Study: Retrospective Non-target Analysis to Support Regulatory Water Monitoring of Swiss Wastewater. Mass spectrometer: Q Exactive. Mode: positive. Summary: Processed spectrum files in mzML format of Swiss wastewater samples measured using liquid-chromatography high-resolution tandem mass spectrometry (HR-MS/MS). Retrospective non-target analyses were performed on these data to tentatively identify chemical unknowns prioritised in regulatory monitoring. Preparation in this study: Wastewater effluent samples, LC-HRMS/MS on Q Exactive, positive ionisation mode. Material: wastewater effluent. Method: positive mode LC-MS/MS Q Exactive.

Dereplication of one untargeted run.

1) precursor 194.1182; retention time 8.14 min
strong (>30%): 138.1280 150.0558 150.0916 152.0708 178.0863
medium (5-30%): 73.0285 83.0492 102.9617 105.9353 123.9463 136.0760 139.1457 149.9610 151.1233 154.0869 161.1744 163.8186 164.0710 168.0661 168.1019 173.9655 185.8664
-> The ion is C11H16NO2+. Confidence 0.92.

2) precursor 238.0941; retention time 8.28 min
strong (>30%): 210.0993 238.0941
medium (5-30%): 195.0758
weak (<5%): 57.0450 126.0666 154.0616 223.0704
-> Likely formula C9H11N5O3 ([M+H]+, ion C9H12N5O3+). Confidence 0.99.
Ranked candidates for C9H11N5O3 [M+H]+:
- N-(1,3,7-trimethyl-2,6-dioxopurin-8-yl)formamide, Cn1c(=O)c2c(nc(NC=O)n2C)n(C)c1=O, p=0.34
- Cn1c(N)nc2c(c1=O)n(C)c(=O)c(=O)n2C (in silico), p=0.05
- something else, p=0.61

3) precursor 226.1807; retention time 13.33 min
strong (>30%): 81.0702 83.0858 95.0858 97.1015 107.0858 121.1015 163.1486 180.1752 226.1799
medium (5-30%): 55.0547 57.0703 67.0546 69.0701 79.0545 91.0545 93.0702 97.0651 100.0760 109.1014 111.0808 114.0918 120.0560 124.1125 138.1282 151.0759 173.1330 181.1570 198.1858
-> The ion is C13H24NO2+. Confidence 1.00.
Ranked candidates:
- 13-amino-13-oxotridecanoic acid, NC(=O)CCCCCCCCCCCC(=O)O as [M+H-H2O]+ (in silico), p=0.09
- azacyclotetradecane-2,14-dione, O=C1CCCCCCCCCCCC(=O)N1 as [M+H]+, p=0.03
- 12-(methylamino)-12-oxododecanoic acid, CNC(=O)CCCCCCCCCCC(=O)O as [M+H-H2O]+, p=0.03
- something else, p=0.85

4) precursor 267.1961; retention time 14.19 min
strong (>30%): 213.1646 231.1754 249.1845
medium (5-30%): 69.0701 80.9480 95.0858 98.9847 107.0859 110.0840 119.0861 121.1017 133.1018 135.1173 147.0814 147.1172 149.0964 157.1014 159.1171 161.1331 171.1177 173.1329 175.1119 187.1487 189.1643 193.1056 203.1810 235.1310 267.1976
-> Likely formula C16H26O3 ([M+H]+, ion C16H27O3+). Confidence 0.92.

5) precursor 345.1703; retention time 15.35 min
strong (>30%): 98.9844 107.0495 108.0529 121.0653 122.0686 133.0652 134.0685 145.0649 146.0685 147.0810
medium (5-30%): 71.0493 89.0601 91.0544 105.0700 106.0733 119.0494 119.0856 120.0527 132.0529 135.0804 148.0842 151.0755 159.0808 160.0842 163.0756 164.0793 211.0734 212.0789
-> Likely formula C20H24O5 ([M+H]+, ion C20H25O5+). Confidence 0.96.

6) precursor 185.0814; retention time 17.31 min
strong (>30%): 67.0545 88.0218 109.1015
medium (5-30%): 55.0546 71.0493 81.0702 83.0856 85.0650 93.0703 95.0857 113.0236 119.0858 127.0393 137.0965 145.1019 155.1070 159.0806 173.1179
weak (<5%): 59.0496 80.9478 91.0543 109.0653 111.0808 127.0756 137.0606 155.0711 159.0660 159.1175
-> The ion is C9H13O4+. Confidence 0.95.
